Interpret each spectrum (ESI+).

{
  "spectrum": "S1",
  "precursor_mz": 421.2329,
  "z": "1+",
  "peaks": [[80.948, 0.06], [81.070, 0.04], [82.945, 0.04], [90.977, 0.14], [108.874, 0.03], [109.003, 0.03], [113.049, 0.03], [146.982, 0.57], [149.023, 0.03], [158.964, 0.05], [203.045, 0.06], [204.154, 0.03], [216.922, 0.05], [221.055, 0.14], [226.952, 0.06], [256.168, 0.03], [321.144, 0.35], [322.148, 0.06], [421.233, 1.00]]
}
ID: Likely formula C18H39O7P ([M+Na]+, ion C18H39NaO7P+). Likely class: Organic phosphoric acids and derivatives. Confidence 0.95. tR 332 s.
Peaks:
  421.233: C18H39NaO7P+ precursor
  321.144: C12H27NaO6P+
  221.055: C6H15NaO5P+
  203.045: C6H13NaO4P+
  146.982: C2H5NaO4P+
  81.070: C6H9+
Chance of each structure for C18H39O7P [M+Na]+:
  Tri(butoxyethyl)phosphate, CCCCOCCOP(=O)(OCCOCCCC)OCCOCCCC 0.16
  other 0.84

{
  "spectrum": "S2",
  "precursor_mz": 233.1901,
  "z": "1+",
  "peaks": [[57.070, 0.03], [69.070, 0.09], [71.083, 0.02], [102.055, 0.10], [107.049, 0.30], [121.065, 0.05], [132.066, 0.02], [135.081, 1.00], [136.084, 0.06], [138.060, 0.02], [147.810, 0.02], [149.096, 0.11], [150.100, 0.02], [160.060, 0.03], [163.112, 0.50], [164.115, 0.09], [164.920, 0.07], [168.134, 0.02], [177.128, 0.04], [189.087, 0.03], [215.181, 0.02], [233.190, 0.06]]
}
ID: Ion formula C16H25O+; adduct and structure open. Confidence 0.99. tR 335 s.
Peaks:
  233.190: C16H25O+ precursor
  177.128: C12H17O+
  163.112: C11H15O+
  149.096: C10H13O+
  135.081: C9H11O+
  121.065: C8H9O+
  107.049: C7H7O+
  69.070: C5H9+

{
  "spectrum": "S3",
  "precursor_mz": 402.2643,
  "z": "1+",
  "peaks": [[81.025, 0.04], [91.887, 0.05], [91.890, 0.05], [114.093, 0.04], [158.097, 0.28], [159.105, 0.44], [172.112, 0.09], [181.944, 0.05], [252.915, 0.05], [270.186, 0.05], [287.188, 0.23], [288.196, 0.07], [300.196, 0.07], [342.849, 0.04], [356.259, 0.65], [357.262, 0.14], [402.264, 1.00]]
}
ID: Likely formula C24H35NO4 ([M+H]+, ion C24H36NO4+). Likely class: Carboxylic acids and derivatives. Confidence 0.95. tR 336 s.
Peaks:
  402.264: C24H36NO4+ precursor
  356.259: C23H34NO2+
  300.196: C19H26NO2+
  288.196: C18H26NO2+
  287.188: C18H25NO2+•
  270.186: C18H24NO+
  172.112: C12H14N+
  159.105: C11H13N+•
  158.097: C11H12N+

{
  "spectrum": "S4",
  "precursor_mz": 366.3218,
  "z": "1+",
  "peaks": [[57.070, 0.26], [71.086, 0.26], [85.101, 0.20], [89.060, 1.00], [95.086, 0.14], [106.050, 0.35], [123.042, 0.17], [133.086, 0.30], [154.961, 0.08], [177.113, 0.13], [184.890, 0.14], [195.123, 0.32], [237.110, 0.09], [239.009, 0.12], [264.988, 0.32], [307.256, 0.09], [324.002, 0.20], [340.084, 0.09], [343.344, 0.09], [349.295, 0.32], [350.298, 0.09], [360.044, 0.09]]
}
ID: Ion formula C19H44NO5+; adduct and structure open. Likely class: Organooxygen compounds. Confidence 0.99. tR 341 s.
Peaks:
  349.295: C19H41O5+
  195.123: C8H19O5+
  95.086: C7H11+
  85.101: C6H13+
  71.086: C5H11+
  57.070: C4H9+

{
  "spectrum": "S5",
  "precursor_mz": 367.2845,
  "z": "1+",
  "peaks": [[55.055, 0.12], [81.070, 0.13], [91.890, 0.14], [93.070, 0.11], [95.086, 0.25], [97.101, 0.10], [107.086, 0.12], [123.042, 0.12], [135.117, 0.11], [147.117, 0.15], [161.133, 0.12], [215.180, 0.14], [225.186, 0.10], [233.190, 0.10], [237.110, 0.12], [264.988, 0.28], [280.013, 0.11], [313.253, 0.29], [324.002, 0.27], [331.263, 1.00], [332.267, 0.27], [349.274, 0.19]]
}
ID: Ion formula C22H39O4+; adduct and structure open. Confidence 0.97. tR 356 s.
Peaks:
  349.274: C22H37O3+
  331.263: C22H35O2+
  313.253: C22H33O+
  233.190: C16H25O+
  225.186: C14H25O2+
  161.133: C12H17+
  147.117: C11H15+
  135.117: C10H15+
  107.086: C8H11+
  97.101: C7H13+
  95.086: C7H11+
  93.070: C7H9+
  81.070: C6H9+
  55.055: C4H7+

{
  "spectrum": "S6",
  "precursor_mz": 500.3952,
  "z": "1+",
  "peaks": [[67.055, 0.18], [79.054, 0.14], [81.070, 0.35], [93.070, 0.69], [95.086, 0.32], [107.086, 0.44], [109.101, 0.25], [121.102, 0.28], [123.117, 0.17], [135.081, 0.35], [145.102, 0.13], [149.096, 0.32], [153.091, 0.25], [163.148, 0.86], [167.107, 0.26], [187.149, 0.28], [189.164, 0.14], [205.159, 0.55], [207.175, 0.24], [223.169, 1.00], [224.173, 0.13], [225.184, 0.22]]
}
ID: Ion formula C28H54NO6+; adduct and structure open. Confidence 0.99. tR 362 s.
Peaks:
  225.184: C14H25O2+
  223.169: C14H23O2+
  207.175: C14H23O+
  205.159: C14H21O+
  189.164: C14H21+
  187.149: C14H19+
  167.107: C10H15O2+
  163.148: C12H19+
  153.091: C9H13O2+
  149.096: C10H13O+
  145.102: C11H13+
  135.081: C9H11O+
  123.117: C9H15+
  121.102: C9H13+
  109.101: C8H13+
  107.086: C8H11+
  95.086: C7H11+
  93.070: C7H9+
  81.070: C6H9+
  79.054: C6H7+
  67.055: C5H7+

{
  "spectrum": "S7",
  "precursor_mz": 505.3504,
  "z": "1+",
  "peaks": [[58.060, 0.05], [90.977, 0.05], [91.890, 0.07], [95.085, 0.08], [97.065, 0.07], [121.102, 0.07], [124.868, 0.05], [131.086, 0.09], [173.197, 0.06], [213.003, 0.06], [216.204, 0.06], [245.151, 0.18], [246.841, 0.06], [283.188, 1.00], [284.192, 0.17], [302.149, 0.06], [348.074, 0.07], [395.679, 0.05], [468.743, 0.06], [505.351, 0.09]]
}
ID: Likely formula C28H50O6 ([M+Na]+, ion C28H50NaO6+). This ion alone may not settle the call. Confidence 0.92. tR 362 s.
Peaks:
  505.351: C28H50NaO6+ precursor
  283.188: C14H28NaO4+
  245.151: C14H22NaO2+
  131.086: C10H11+
  121.102: C9H13+
  97.065: C6H9O+
  95.085: C7H11+

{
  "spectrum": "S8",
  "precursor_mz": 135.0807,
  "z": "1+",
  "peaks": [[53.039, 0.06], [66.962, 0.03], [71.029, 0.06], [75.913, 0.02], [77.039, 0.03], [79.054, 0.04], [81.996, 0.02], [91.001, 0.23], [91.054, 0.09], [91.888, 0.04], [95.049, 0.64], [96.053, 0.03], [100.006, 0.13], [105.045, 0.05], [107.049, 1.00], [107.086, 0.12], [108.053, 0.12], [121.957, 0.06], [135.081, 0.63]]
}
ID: Ion formula C9H11O+; adduct and structure open. Likely class: Phenol ethers. Confidence 1.00. tR 373 s.
Peaks:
  135.081: C9H11O+ precursor
  107.086: C8H11+
  107.049: C7H7O+
  95.049: C6H7O+
  91.054: C7H7+
  53.039: C4H5+

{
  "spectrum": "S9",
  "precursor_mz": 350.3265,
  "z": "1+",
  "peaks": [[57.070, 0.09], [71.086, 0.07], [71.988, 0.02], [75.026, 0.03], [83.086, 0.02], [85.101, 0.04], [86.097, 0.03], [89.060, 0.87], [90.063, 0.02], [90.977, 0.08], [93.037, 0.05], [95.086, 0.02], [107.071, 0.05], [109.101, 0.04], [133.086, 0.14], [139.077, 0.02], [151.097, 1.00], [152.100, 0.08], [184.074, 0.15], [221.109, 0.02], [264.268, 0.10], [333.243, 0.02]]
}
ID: Likely formula C19H40O4 ([M+NH4]+, ion C19H44NO4+). Likely class: Organooxygen compounds. Confidence 0.93. tR 373 s.
Peaks:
  264.268: C18H34N+
  151.097: C6H15O4+
  107.071: C4H11O3+
  71.086: C5H11+
  57.070: C4H9+
Chance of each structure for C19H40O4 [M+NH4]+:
  2-[2-(2-tridecoxyethoxy)ethoxy]ethanol, CCCCCCCCCCCCCOCCOCCOCCO 0.50
  2-[2-(2-tridecan-2-yloxyethoxy)ethoxy]ethanol, CCCCCCCCCCCC(C)OCCOCCOCCO 0.09
  other 0.41

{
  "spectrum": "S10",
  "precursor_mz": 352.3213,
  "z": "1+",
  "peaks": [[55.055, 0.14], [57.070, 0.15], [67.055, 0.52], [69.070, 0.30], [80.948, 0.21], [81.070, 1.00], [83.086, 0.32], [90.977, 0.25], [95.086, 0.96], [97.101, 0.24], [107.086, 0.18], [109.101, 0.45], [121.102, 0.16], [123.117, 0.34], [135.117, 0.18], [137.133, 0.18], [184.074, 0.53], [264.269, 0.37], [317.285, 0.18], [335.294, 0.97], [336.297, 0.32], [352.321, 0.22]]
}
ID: Formula only (level 4): C22H41NO2, [M+H]+. tR 381 s.
Peaks:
  352.321: C22H42NO2+ precursor
  335.294: C22H39O2+
  317.285: C22H37O+
  264.269: C18H34N+
  137.133: C10H17+
  135.117: C10H15+
  123.117: C9H15+
  121.102: C9H13+
  109.101: C8H13+
  107.086: C8H11+
  97.101: C7H13+
  95.086: C7H11+
  83.086: C6H11+
  81.070: C6H9+
  69.070: C5H9+
  67.055: C5H7+
  57.070: C4H9+
  55.055: C4H7+

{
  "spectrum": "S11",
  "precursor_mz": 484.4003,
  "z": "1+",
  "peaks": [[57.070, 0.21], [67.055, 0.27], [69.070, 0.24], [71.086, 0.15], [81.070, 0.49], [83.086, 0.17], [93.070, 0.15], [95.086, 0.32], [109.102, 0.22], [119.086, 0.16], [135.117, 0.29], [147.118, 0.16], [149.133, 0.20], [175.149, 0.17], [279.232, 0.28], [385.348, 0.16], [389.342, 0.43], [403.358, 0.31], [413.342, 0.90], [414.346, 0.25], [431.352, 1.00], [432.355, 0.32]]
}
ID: Tentative composition C28H54NO5+. Confidence 0.88. tR 385 s.
Peaks:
  431.352: C28H47O3+
  413.342: C28H45O2+
  403.358: C27H47O2+
  389.342: C26H45O2+
  385.348: C27H45O+
  279.232: C18H31O2+
  175.149: C13H19+
  149.133: C11H17+
  147.118: C11H15+
  135.117: C10H15+
  119.086: C9H11+
  109.102: C8H13+
  95.086: C7H11+
  93.070: C7H9+
  83.086: C6H11+
  81.070: C6H9+
  71.086: C5H11+
  69.070: C5H9+
  67.055: C5H7+
  57.070: C4H9+

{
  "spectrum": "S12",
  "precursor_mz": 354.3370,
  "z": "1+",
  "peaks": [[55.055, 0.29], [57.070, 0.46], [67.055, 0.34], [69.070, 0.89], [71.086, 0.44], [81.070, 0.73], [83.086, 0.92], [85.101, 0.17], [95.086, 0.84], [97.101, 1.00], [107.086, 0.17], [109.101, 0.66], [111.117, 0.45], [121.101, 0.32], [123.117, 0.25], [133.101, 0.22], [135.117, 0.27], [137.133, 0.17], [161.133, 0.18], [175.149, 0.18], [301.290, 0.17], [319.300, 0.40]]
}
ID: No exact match. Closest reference: FA 22:1 amide ([M+H]+ 338.3417), shifted by +15.9949 (+O). (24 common, 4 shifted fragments) Likely C22H43NO2, observed as [M+H]+. The scaffold is a hypothesis. tR 401 s.
Peaks:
  319.300: C22H39O+
  137.133: C10H17+
  135.117: C10H15+
  123.117: C9H15+
  121.101: C9H13+
  111.117: C8H15+
  109.101: C8H13+
  107.086: C8H11+
  97.101: C7H13+
  95.086: C7H11+
  85.101: C6H13+
  83.086: C6H11+
  81.070: C6H9+
  71.086: C5H11+
  69.070: C5H9+
  67.055: C5H7+
  57.070: C4H9+
  55.055: C4H7+

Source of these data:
Sample origin: Homo sapiens
Mass spectrometer: Q Exactive
Study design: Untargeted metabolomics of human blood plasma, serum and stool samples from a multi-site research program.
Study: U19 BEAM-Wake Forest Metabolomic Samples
